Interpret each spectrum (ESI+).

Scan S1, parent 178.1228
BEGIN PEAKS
> 178.122: I = 999 precursor
> 161.071: I = 108
> 161.060: I = 274
> 160.076: I = 101
> 160.039: I = 89
> 151.075: I = 66
> 150.091: I = 110 C9H12NO+ (loss of C2H4)
> 137.060: I = 55
> 135.092: I = 54
> 133.101: I = 79 C10H13+ (loss of CH3NO)
> 133.065: I = 128 C9H9O+ (loss of C2H7N)
> 119.086: I = 50 C9H11+ (loss of C2H5NO)
> 119.049: I = 340 C8H7O+ (loss of C3H9N)
> 105.070: I = 79 C8H9+ (loss of C3H7NO)
> 91.054: I = 92 C7H7+ (loss of C4H9NO)
> 88.023: I = 52
> 79.018: I = 73 C5H3O+ (loss of C6H13N)
> 58.065: I = 144 C3H8N+ (loss of C8H8O)
END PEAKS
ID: The ion is C11H16NO+. (p = 0.96). RT = 3.0 min.
Possible structures for C11H16NO [M]+ (probability): (2-formylphenyl)methyl-trimethylazanium, C[N+](C)(C)Cc1ccccc1C=O 0.25; trimethyl(phenacyl)azanium, C[N+](C)(C)CC(=O)c1ccccc1 0.04; (3-formylphenyl)methyl-trimethylazanium, C[N+](C)(C)Cc1cccc(C=O)c1 0.03; not listed 0.68

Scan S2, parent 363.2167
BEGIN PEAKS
> 363.216: I = 999 precursor
> 345.206: I = 811 C21H29O4+ (loss of H2O)
> 327.195: I = 928 C21H27O3+ (loss of 2 H2O)
> 309.185: I = 363 C21H25O2+ (loss of 3 H2O)
> 275.164: I = 377 C17H23O3+ (loss of C4H8O2)
> 259.133: I = 658 C16H19O3+ (loss of C5H12O2)
> 257.154: I = 388 C17H21O2+ (loss of C4H10O3)
> 241.122: I = 302
> 239.143: I = 284
> 205.159: I = 425 C14H21O+ (loss of C7H10O4)
> 187.148: I = 555 C14H19+ (loss of C7H12O5)
> 145.101: I = 649 C11H13+
> 141.055: I = 303 C7H9O3+
> 133.101: I = 313 C10H13+
> 123.044: I = 623 C7H7O2+
> 119.086: I = 276 C9H11+
> 109.101: I = 322 C8H13+
> 95.049: I = 281 C6H7O+
END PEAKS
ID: The ion is C21H31O5+. (p = 1.00). RT = 3.2 min

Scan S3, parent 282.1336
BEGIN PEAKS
> 282.134: I = 201 precursor
> 263.164: I = 223
> 258.092: I = 329
> 238.107: I = 294 C12H16NO4+ (loss of C2H4O)
> 222.112: I = 887 C12H16NO3+ (loss of C2H4O2)
> 220.097: I = 260 C12H14NO3+ (loss of C2H6O2)
> 204.102: I = 476 C12H14NO2+ (loss of C2H6O3)
> 193.122: I = 223 C12H17O2+ (loss of C2H3NO3)
> 188.055: I = 255 C7H10NO5+ (loss of C7H10)
> 183.065: I = 509 C9H11O4+ (loss of C5H9NO)
> 178.086: I = 999 C10H12NO2+ (loss of C4H8O3)
> 173.096: I = 210 C12H13O+ (loss of C2H7NO4)
> 150.091: I = 302 C9H12NO+ (loss of C5H8O4)
> 147.117: I = 287 C11H15+ (loss of C3H5NO5)
> 133.101: I = 545 C10H13+ (loss of C4H7NO5)
> 126.055: I = 268 C6H8NO2+ (loss of C8H12O3)
> 111.080: I = 632 C7H11O+ (loss of C7H9NO4)
> 100.039: I = 195 C4H6NO2+ (loss of C10H14O3)
END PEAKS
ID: Likely formula C14H19NO5 ([M+H]+, ion C14H20NO5+). (p = 0.91). RT = 3.2 min

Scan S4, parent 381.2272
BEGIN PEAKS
> 363.216: I = 999 C21H31O5+ (loss of H2O)
> 345.206: I = 670 C21H29O4+ (loss of 2 H2O)
> 327.195: I = 731 C21H27O3+ (loss of 3 H2O)
> 309.185: I = 242 C21H25O2+ (loss of H8O4)
> 275.164: I = 345 C17H23O3+ (loss of C4H10O3)
> 259.133: I = 446
> 257.154: I = 350
> 241.122: I = 382
> 239.144: I = 271
> 205.159: I = 331 C14H21O+ (loss of C7H12O5)
> 187.148: I = 459 C14H19+ (loss of C7H14O6)
> 145.101: I = 458 C11H13+
> 141.055: I = 253 C7H9O3+
> 133.101: I = 259 C10H13+
> 125.096: I = 223 C8H13O+
> 123.044: I = 489 C7H7O2+
> 109.101: I = 271 C8H13+
> 71.049: I = 228 C4H7O+
END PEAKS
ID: The ion is C21H33O6+. (p = 0.99). RT = 3.2 min

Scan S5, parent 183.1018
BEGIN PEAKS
> 183.102: I = 999 precursor
> 167.070: I = 95 C9H11O3+ (loss of CH4)
> 166.085: I = 35
> 165.091: I = 169 C10H13O2+ (loss of H2O)
> 159.969: I = 29
> 141.055: I = 43 C7H9O3+ (loss of C3H6)
> 139.075: I = 163 C8H11O2+ (loss of C2H4O)
> 137.096: I = 50 C9H13O+ (loss of CH2O2)
> 131.974: I = 35
> 125.060: I = 125 C7H9O2+ (loss of C3H6O)
> 123.080: I = 46 C8H11O+ (loss of C2H4O2)
> 123.044: I = 129 C7H7O2+ (loss of C3H8O)
> 119.086: I = 37 C9H11+ (loss of CH2O2 + H2O)
> 113.964: I = 88
> 111.044: I = 118 C6H7O2+ (loss of C4H8O)
> 95.086: I = 30 C7H11+ (loss of C3H4O3)
> 95.049: I = 31 C6H7O+ (loss of C4H8O2)
> 55.055: I = 40 C4H7+ (loss of C6H8O3)
END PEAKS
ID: Likely formula C10H14O3 ([M+H]+, ion C10H15O3+). (p = 0.88). RT = 3.2 min

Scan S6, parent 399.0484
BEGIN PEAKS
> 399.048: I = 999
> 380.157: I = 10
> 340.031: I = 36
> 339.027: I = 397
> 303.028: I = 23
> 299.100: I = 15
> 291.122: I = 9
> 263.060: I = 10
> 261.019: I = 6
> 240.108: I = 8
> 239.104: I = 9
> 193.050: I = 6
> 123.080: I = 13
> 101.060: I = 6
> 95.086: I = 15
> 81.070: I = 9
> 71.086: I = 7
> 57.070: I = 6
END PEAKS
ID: Unknown. RT = 3.3 min

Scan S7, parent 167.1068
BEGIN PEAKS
> 167.107: I = 527 precursor
> 149.096: I = 234 C10H13O+ (loss of H2O)
> 139.112: I = 40 C9H15O+ (loss of CO)
> 131.086: I = 84 C10H11+ (loss of 2 H2O)
> 125.060: I = 376 C7H9O2+ (loss of C3H6)
> 123.117: I = 43 C9H15+ (loss of CO2)
> 123.080: I = 209 C8H11O+ (loss of C2H4O)
> 122.105: I = 68
> 121.101: I = 999
> 111.044: I = 158 C6H7O2+ (loss of C4H8)
> 107.086: I = 159 C8H11+ (loss of C2H4O2)
> 97.065: I = 119 C6H9O+ (loss of C4H6O)
> 95.086: I = 68 C7H11+ (loss of C3H4O2)
> 93.070: I = 404 C7H9+ (loss of C3H6O2)
> 84.960: I = 216
> 81.070: I = 271 C6H9+ (loss of C4H6O2)
> 79.054: I = 458 C6H7+ (loss of C4H8O2)
> 67.054: I = 112 C5H7+ (loss of C5H8O2)
END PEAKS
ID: The ion is C10H15O2+. (p = 1.00). RT = 3.3 min

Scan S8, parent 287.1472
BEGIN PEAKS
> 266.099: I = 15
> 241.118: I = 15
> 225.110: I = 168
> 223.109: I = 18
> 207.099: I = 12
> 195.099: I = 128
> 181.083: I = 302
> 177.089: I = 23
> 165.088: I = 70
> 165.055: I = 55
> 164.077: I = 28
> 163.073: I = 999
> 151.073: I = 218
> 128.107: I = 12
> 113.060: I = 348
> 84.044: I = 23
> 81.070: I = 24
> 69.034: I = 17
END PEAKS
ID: No annotation. RT = 3.3 min

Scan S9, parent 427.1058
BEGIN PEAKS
> 427.107: I = 999 precursor
> 291.123: I = 464 C16H19O5+ (loss of C3H4O4S)
> 279.050: I = 476 C13H11O7+ (loss of C6H12O2S)
> 273.112: I = 511 C16H17O4+ (loss of C3H6O5S)
> 261.040: I = 478 C13H9O6+ (loss of C6H14O3S)
> 259.064: I = 631 C11H15O5S+ (loss of C8H8O4)
> 233.045: I = 872 C12H9O5+ (loss of C7H14O4S)
> 231.069: I = 435 C10H15O4S+ (loss of C9H8O5)
> 213.058: I = 615 C10H13O3S+
> 195.029: I = 443 C9H7O5+
> 175.075: I = 355 C11H11O2+
> 169.050: I = 811 C8H9O4+
> 167.034: I = 649 C8H7O4+
> 123.080: I = 640 C8H11O+
> 123.044: I = 879 C7H7O2+
> 113.006: I = 616 C5H5OS+
> 95.086: I = 406 C7H11+
> 81.070: I = 378 C6H9+
END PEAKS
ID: The ion is C19H23O9S+. (p = 0.99). RT = 3.4 min

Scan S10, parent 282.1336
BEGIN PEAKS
> 282.136: I = 206 precursor
> 258.092: I = 352
> 238.107: I = 331 C12H16NO4+ (loss of C2H4O)
> 222.113: I = 888 C12H16NO3+ (loss of C2H4O2)
> 220.097: I = 243 C12H14NO3+ (loss of C2H6O2)
> 204.102: I = 432 C12H14NO2+ (loss of C2H6O3)
> 203.070: I = 165 C12H11O3+ (loss of C2H9NO2)
> 188.056: I = 276 C7H10NO5+ (loss of C7H10)
> 178.086: I = 999 C10H12NO2+ (loss of C4H8O3)
> 177.089: I = 264
> 139.075: I = 190 C8H11O2+ (loss of C6H9NO3)
> 126.055: I = 247 C6H8NO2+ (loss of C8H12O3)
> 126.019: I = 164 C5H4NO3+ (loss of C9H16O2)
> 111.081: I = 615 C7H11O+ (loss of C7H9NO4)
> 100.039: I = 176 C4H6NO2+ (loss of C10H14O3)
> 95.086: I = 134 C7H11+ (loss of C7H9NO5)
> 81.070: I = 132 C6H9+
> 69.070: I = 137 C5H9+
END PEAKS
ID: Likely formula C14H19NO5 ([M+H]+, ion C14H20NO5+). (p = 0.92). RT = 3.4 min

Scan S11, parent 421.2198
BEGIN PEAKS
> 421.220: I = 999 precursor
> 404.213: I = 19
> 403.209: I = 132 C21H32NaO6+ (loss of H2O)
> 385.198: I = 13
> 375.214: I = 30 C20H32NaO5+ (loss of CH2O2)
> 359.220: I = 6 C20H32NaO4+ (loss of CH2O3)
> 331.188: I = 28 C18H28NaO4+ (loss of C3H6O3)
> 305.173: I = 6 C16H26NaO4+ (loss of C5H8O3)
> 281.172: I = 17 C14H26NaO4+ (loss of C7H8O3)
> 263.162: I = 11 C14H24NaO3+ (loss of C7H10O4)
> 261.183: I = 17 C15H26NaO2+ (loss of C6H8O5)
> 247.167: I = 11 C14H24NaO2+ (loss of C7H10O5)
> 245.151: I = 7 C14H22NaO2+ (loss of C7H12O5)
> 197.042: I = 11 C7H10NaO5+
END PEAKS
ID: Likely formula C21H34O7 ([M+Na]+, ion C21H34NaO7+). (p = 0.98). RT = 3.4 min

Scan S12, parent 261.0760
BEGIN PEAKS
> 261.076: I = 808 precursor
> 244.069: I = 24
> 243.065: I = 358 C14H11O4+ (loss of H2O)
> 234.084: I = 20
> 233.081: I = 321 C13H13O4+ (loss of CO)
> 219.065: I = 19
> 218.089: I = 65
> 217.086: I = 999 C13H13O3+ (loss of CO2)
> 216.074: I = 15
> 215.070: I = 199 C13H11O3+ (loss of CH2O2)
> 205.086: I = 25
> 199.075: I = 68 C13H11O2+ (loss of CH2O3)
> 189.091: I = 63 C12H13O2+ (loss of C2O3)
> 187.075: I = 137 C12H11O2+ (loss of C2H2O3)
> 184.052: I = 20
> 175.076: I = 22
> 171.080: I = 19
> 159.080: I = 21
END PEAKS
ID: Likely formula C14H12O5 ([M+H]+, ion C14H13O5+). (p = 0.90). RT = 3.5 min.
Possible structures (probability): 1-deoxyrubralactone, COc1cc(O)c2c(=O)oc3c(c2c1)C(C)CC3=O as [M+H]+ 0.19; Alternarienonic acid, COc1cc(O)c(C(=O)O)c(C2=C(C)CC(O)C2=O)c1 as [M+H-H2O]+ 0.07; not listed 0.74

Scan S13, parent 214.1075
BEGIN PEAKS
> 214.107: I = 233 precursor
> 196.097: I = 99 C10H14NO3+ (loss of H2O)
> 187.075: I = 50
> 179.070: I = 27
> 173.100: I = 44
> 172.097: I = 999 C8H14NO3+ (loss of C2H2O)
> 154.086: I = 29
> 151.074: I = 24
> 140.034: I = 61 C6H6NO3+ (loss of C4H10O)
> 129.091: I = 23
> 128.034: I = 25
> 112.076: I = 34
> 102.019: I = 24
> 86.096: I = 84 C5H12N+ (loss of C5H4O4)
> 85.065: I = 62 C5H9O+ (loss of C5H7NO3)
> 81.070: I = 24
> 69.070: I = 28
> 57.070: I = 97 C4H9+ (loss of C6H7NO4)
END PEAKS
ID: Likely formula C10H15NO4 ([M+H]+, ion C10H16NO4+). (p = 0.71). RT = 3.5 min

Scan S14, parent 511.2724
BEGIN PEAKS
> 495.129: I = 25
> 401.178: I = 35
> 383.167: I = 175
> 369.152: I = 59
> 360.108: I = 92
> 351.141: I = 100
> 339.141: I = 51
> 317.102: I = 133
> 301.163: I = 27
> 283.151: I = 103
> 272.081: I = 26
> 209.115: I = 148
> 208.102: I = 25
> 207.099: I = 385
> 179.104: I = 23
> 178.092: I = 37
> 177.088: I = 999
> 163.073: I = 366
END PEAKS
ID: No annotation. RT = 3.5 min

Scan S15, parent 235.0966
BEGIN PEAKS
> 235.096: I = 331 precursor
> 218.089: I = 73
> 217.122: I = 41
> 217.086: I = 999 C13H13O3+ (loss of H2O)
> 203.082: I = 26
> 191.070: I = 97 C11H11O3+ (loss of C2H4O)
> 189.091: I = 289 C12H13O2+ (loss of CH2O2)
> 185.060: I = 175 C12H9O2+ (loss of CH6O2)
> 179.070: I = 96 C10H11O3+ (loss of C3H4O)
> 175.075: I = 331 C11H11O2+ (loss of C2H4O2)
> 174.068: I = 98
> 161.096: I = 176 C11H13O+ (loss of C2H2O3)
> 161.060: I = 32
> 158.073: I = 24
> 157.065: I = 24
> 139.050: I = 42
> 129.070: I = 37
> 69.070: I = 53 C5H9+ (loss of C8H6O4)
END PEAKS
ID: Likely formula C13H14O4 ([M+H]+, ion C13H15O4+). (p = 0.92). RT = 3.5 min

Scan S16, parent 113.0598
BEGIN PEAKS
> 113.060: I = 999 precursor
> 97.065: I = 16
> 96.081: I = 91
> 96.008: I = 40
> 95.086: I = 15
> 95.049: I = 32 C6H7O+ (loss of H2O)
> 86.060: I = 15
> 79.054: I = 45
> 72.937: I = 23
> 71.049: I = 29 C4H7O+ (loss of C2H2O)
> 70.065: I = 30
> 70.037: I = 18
> 70.029: I = 84
> 69.070: I = 45 C5H9+ (loss of CO2)
> 69.034: I = 629 C4H5O+ (loss of C2H4O)
> 68.050: I = 77
> 67.054: I = 53 C5H7+ (loss of CH2O2)
> 53.003: I = 17
END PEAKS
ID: The ion is C6H9O2+. (p = 1.00). RT = 3.6 min.
Possible structures for C6H10O3 [M+H-H2O]+ (probability): (Hydroxyethyl)methacrylate, C=C(C)C(=O)OCCO 0.39; not listed 0.61

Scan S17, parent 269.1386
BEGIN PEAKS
> 269.138: I = 999 precursor
> 251.128: I = 258 C14H19O4+ (loss of H2O)
> 233.117: I = 73 C14H17O3+ (loss of 2 H2O)
> 225.112: I = 432 C12H17O4+ (loss of C2H4O)
> 224.104: I = 224 C12H16O4+•
> 223.096: I = 144 C12H15O4+ (loss of C2H6O)
> 209.117: I = 416 C12H17O3+ (loss of C2H4O2)
> 207.102: I = 251 C12H15O3+ (loss of C2H6O2)
> 192.078: I = 111 C11H12O3+•
> 181.086: I = 174 C10H13O3+ (loss of C4H8O2)
> 179.107: I = 102 C11H15O2+ (loss of C3H6O3)
> 177.090: I = 67
> 165.091: I = 140 C10H13O2+ (loss of C4H8O3)
> 147.080: I = 131 C10H11O+ (loss of C4H10O4)
> 141.055: I = 108 C7H9O3+ (loss of C7H12O2)
> 139.075: I = 131 C8H11O2+ (loss of C6H10O3)
> 113.060: I = 160 C6H9O2+ (loss of C8H12O3)
> 111.080: I = 100 C7H11O+ (loss of C7H10O4)
END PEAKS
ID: The ion is C14H21O5+. (p = 1.00). RT = 3.6 min

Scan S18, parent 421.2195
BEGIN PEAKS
> 421.220: I = 999 precursor
> 404.213: I = 91
> 403.210: I = 584 C21H32NaO6+ (loss of H2O)
> 402.198: I = 22
> 385.202: I = 18
> 375.215: I = 7
> 363.109: I = 9
> 359.185: I = 8
> 341.173: I = 13
> 331.188: I = 53 C18H28NaO4+ (loss of C3H6O3)
> 319.188: I = 15
> 261.184: I = 10
> 247.167: I = 27 C14H24NaO2+ (loss of C7H10O5)
> 181.049: I = 13
> 178.093: I = 10
> 177.088: I = 18
> 86.096: I = 7
> 72.081: I = 8
END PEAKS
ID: Likely formula C21H34O7 ([M+Na]+, ion C21H34NaO7+). (p = 0.94). RT = 3.7 min

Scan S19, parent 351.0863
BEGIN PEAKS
> 351.086: I = 427 precursor
> 334.079: I = 147
> 333.075: I = 999 C20H13O5+ (loss of H2O)
> 316.071: I = 48
> 315.065: I = 156 C20H11O4+ (loss of 2 H2O)
> 306.084: I = 13
> 305.080: I = 107 C19H13O4+ (loss of CH2O2)
> 304.073: I = 147 C19H12O4+•
> 288.074: I = 15
> 287.070: I = 93 C19H11O3+ (loss of CH2O2 + H2O)
> 277.085: I = 17
> 259.075: I = 19
END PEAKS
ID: Likely formula C20H14O6 ([M+H]+, ion C20H15O6+). (p = 0.88). RT = 3.7 min.
Possible structures for C20H14O6 [M+H]+ (probability): 4,7,8,9,10-pentahydroxy-8,9-dihydro-7H-perylen-3-one, O=C1C=Cc2c3ccc(O)c4c3c(c3ccc(O)c1c23)C(O)C(O)C4O 0.23; Stemphyltoxin II, O=C1CCC2(O)c3c(ccc(O)c31)-c1ccc(O)c3c1C2C1OC1C3=O 0.20; Alteichin, O=C1CC(O)C2c3c(ccc(O)c31)-c1ccc(O)c3c1C2(O)C=CC3=O 0.16; not listed 0.41

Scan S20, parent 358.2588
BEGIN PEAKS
> 358.259: I = 999 precursor
> 302.197: I = 14
> 272.081: I = 18
> 259.173: I = 66
> 258.170: I = 771 C13H24NO4+ (loss of C6H12O)
> 218.139: I = 173 C10H20NO4+ (loss of C9H16O)
> 201.112: I = 106 C10H17O4+ (loss of C9H19NO)
> 200.129: I = 15
> 184.170: I = 32 C11H22NO+ (loss of C8H14O4)
> 145.050: I = 53 C6H9O4+
> 144.066: I = 29
> 123.117: I = 43 C9H15+
> 102.091: I = 42 C5H12NO+
> 101.023: I = 106 C4H5O3+
> 85.065: I = 48 C5H9O+
> 84.081: I = 41 C5H10N+
> 81.070: I = 22
> 57.070: I = 22
END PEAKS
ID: Likely formula C19H35NO5 ([M+H]+, ion C19H36NO5+). (p = 0.99). RT = 3.7 min.
Possible structures for C19H35NO5 [M+H]+ (probability): CCCCOC(=O)CCC(=O)OCCN1C(C)(C)CC(O)CC1(C)C (in silico) 0.20; CC(C)COC(=O)CCC(=O)OCCN1C(C)(C)CC(O)CC1(C)C (in silico) 0.03; not listed 0.77

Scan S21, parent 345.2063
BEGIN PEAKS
> 345.206: I = 999 precursor
> 327.195: I = 464 C21H27O3+ (loss of H2O)
> 309.184: I = 205 C21H25O2+ (loss of 2 H2O)
> 229.159: I = 270 C16H21O+ (loss of C5H8O3)
> 201.164: I = 345 C15H21+ (loss of C6H8O4)
> 199.148: I = 154 C15H19+ (loss of C6H10O4)
> 187.148: I = 912 C14H19+ (loss of C7H10O4)
> 181.050: I = 128 C9H9O4+ (loss of C12H20)
> 177.089: I = 162
> 159.117: I = 217 C12H15+ (loss of C9H14O4)
> 157.101: I = 116 C12H13+ (loss of C9H16O4)
> 147.117: I = 117 C11H15+ (loss of C10H14O4)
> 145.101: I = 477 C11H13+
> 119.086: I = 107 C9H11+
> 115.039: I = 113 C5H7O3+
> 109.101: I = 215 C8H13+
> 95.049: I = 114 C6H7O+
> 87.044: I = 234 C4H7O2+
END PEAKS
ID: The ion is C21H29O4+. (p = 1.00). RT = 3.7 min

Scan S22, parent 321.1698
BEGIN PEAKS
> 321.169: I = 969 precursor
> 303.159: I = 878 C18H23O4+ (loss of H2O)
> 285.149: I = 751 C18H21O3+ (loss of 2 H2O)
> 267.138: I = 616 C18H19O2+ (loss of 3 H2O)
> 257.154: I = 349 C17H21O2+ (loss of CH2O2 + H2O)
> 243.138: I = 199 C16H19O2+ (loss of C2H6O3)
> 239.143: I = 258 C17H19O+ (loss of CH6O4)
> 231.065: I = 207
> 225.127: I = 208 C16H17O+ (loss of C2H8O4)
> 181.122: I = 568 C11H17O2+ (loss of C7H8O3)
> 175.112: I = 227 C12H15O+ (loss of C6H10O4)
> 163.112: I = 999 C11H15O+ (loss of C7H10O4)
> 161.096: I = 317 C11H13O+ (loss of C7H12O4)
> 145.101: I = 296 C11H13+ (loss of C7H12O5)
> 141.055: I = 286 C7H9O3+ (loss of C11H16O2)
> 123.044: I = 555 C7H7O2+ (loss of C11H18O3)
> 121.101: I = 358
> 95.049: I = 281 C6H7O+
END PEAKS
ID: The ion is C18H25O5+. (p = 1.00). RT = 3.7 min

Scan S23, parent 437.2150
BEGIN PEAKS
> 437.214: I = 999 precursor
> 420.207: I = 108
> 419.204: I = 750 C21H32NaO7+ (loss of H2O)
> 401.194: I = 49
> 391.210: I = 12
> 335.183: I = 14
> 320.191: I = 10
> 319.188: I = 93 C17H28NaO4+ (loss of C4H6O4)
> 317.173: I = 22
> 316.071: I = 10
> 315.065: I = 10
> 299.070: I = 15
> 289.177: I = 43 C16H26NaO3+ (loss of C5H8O5)
> 261.183: I = 15
> 247.167: I = 22
> 171.027: I = 17
> 163.072: I = 11
> 136.076: I = 21
END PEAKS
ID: Likely formula C21H34O8 ([M+Na]+, ion C21H34NaO8+). (p = 0.97). RT = 3.8 min

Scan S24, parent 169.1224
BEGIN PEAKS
> 169.122: I = 81 precursor
> 151.112: I = 550 C10H15O+ (loss of H2O)
> 151.039: I = 67
> 134.105: I = 88
> 133.101: I = 999 C10H13+ (loss of 2 H2O)
> 123.117: I = 125 C9H15+ (loss of CH2O2)
> 123.080: I = 82 C8H11O+ (loss of C2H6O)
> 123.044: I = 162
> 109.101: I = 566 C8H13+ (loss of C2H4O2)
> 109.065: I = 55 C7H9O+ (loss of C3H8O)
> 109.029: I = 57
> 107.086: I = 278 C8H11+ (loss of C2H6O2)
> 105.070: I = 176 C8H9+ (loss of C2H8O2)
> 93.070: I = 96 C7H9+ (loss of C3H8O2)
> 91.054: I = 120 C7H7+ (loss of C3H10O2)
> 81.070: I = 172 C6H9+ (loss of C4H8O2)
> 79.054: I = 117 C6H7+ (loss of C4H10O2)
> 67.054: I = 101 C5H7+ (loss of C5H10O2)
END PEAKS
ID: The ion is C10H17O2+. Class: Lactones. (p = 1.00). RT = 3.8 min

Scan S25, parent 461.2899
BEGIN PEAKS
> 461.290: I = 592 precursor
> 444.282: I = 82
> 443.279: I = 353 C27H39O5+ (loss of H2O)
> 426.272: I = 183
> 425.268: I = 999 C27H37O4+ (loss of 2 H2O)
> 408.262: I = 71
> 407.258: I = 378 C27H35O3+ (loss of 3 H2O)
> 389.248: I = 110 C27H33O2+ (loss of H8O4)
> 337.216: I = 85
> 329.211: I = 169 C21H29O3+ (loss of C6H12O3)
> 311.201: I = 140 C21H27O2+ (loss of C6H14O4)
> 285.185: I = 106 C19H25O2+ (loss of C8H16O4)
> 267.174: I = 77 C19H23O+ (loss of C8H18O5)
> 173.096: I = 81 C12H13O+
> 123.080: I = 97 C8H11O+
> 113.060: I = 79 C6H9O2+
> 109.065: I = 108 C7H9O+
> 85.065: I = 97 C5H9O+
END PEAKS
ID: The ion is C27H41O6+. Class: Steroids and steroid derivatives. (p = 0.98). RT = 3.8 min

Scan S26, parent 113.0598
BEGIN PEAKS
> 113.060: I = 999 precursor
> 97.065: I = 17
> 96.081: I = 89
> 96.008: I = 48
> 95.049: I = 31 C6H7O+ (loss of H2O)
> 85.065: I = 15
> 79.054: I = 48
> 72.937: I = 19
> 72.081: I = 16
> 71.049: I = 30 C4H7O+ (loss of C2H2O)
> 70.065: I = 28
> 70.037: I = 15
> 70.029: I = 76
> 69.070: I = 41 C5H9+ (loss of CO2)
> 69.034: I = 645 C4H5O+ (loss of C2H4O)
> 68.050: I = 66
> 67.054: I = 45 C5H7+ (loss of CH2O2)
> 53.003: I = 18
END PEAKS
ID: The ion is C6H9O2+. (p = 1.00). RT = 3.8 min.
Possible structures for C6H10O3 [M+H-H2O]+ (probability): (Hydroxyethyl)methacrylate, C=C(C)C(=O)OCCO 0.39; not listed 0.61

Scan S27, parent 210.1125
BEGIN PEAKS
> 210.112: I = 35 precursor
> 182.118: I = 151 C10H16NO2+ (loss of CO)
> 182.082: I = 20
> 169.050: I = 19
> 168.065: I = 24
> 165.110: I = 60
> 164.107: I = 999 C10H14NO+ (loss of CH2O2)
> 164.071: I = 32
> 163.073: I = 27
> 154.050: I = 38
> 151.112: I = 22
> 151.073: I = 77
> 150.091: I = 199 C9H12NO+ (loss of C2H4O2)
> 136.112: I = 26
> 133.101: I = 19
> 120.081: I = 35
> 83.049: I = 19
> 82.065: I = 21
END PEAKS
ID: The ion is C11H16NO3+. (p = 1.00). RT = 3.8 min

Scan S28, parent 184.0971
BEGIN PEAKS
> 184.097: I = 999 precursor
> 167.107: I = 68
> 167.070: I = 233 C9H11O3+ (loss of NH3)
> 166.086: I = 104 C9H12NO2+ (loss of H2O)
> 165.091: I = 50
> 157.086: I = 49 C8H13O3+ (loss of HCN)
> 142.086: I = 37 C7H12NO2+ (loss of C2H2O)
> 139.075: I = 399 C8H11O2+ (loss of CH3NO)
> 125.060: I = 316 C7H9O2+ (loss of C2H5NO)
> 123.044: I = 57 C7H7O2+ (loss of C2H7NO)
> 121.101: I = 99
> 121.065: I = 44 C8H9O+ (loss of CH5NO2)
> 111.044: I = 58 C6H7O2+ (loss of C3H7NO)
> 100.076: I = 81 C5H10NO+ (loss of C4H4O2)
> 97.065: I = 39 C6H9O+ (loss of C3H5NO2)
> 93.070: I = 38 C7H9+ (loss of C2H5NO3)
> 81.070: I = 94 C6H9+ (loss of C3H5NO3)
> 72.081: I = 121 C4H10N+ (loss of C5H4O3)
END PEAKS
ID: The ion is C9H14NO3+. (p = 1.00). RT = 3.8 min

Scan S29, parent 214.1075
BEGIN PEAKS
> 214.108: I = 239 precursor
> 196.097: I = 70 C10H14NO3+ (loss of H2O)
> 173.100: I = 43
> 172.097: I = 999 C8H14NO3+ (loss of C2H2O)
> 161.036: I = 37
> 154.086: I = 28
> 144.102: I = 22
> 140.034: I = 43 C6H6NO3+ (loss of C4H10O)
> 129.091: I = 24
> 116.071: I = 38
> 112.076: I = 27
> 102.019: I = 22
> 95.086: I = 32
> 86.096: I = 87 C5H12N+ (loss of C5H4O4)
> 85.065: I = 70 C5H9O+ (loss of C5H7NO3)
> 81.070: I = 27
> 69.070: I = 23
> 57.070: I = 102 C4H9+ (loss of C6H7NO4)
END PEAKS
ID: The ion is C10H16NO4+. (p = 1.00). RT = 3.8 min

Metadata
Source: Alternaria
Acquired on: Q Exactive
Extract: ethyl acetate
Time: 3 weeks
Material: fungal culture extract
Method: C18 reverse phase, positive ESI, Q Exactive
Dataset: Chemical and Genetic Fungal Diversity
MassIVE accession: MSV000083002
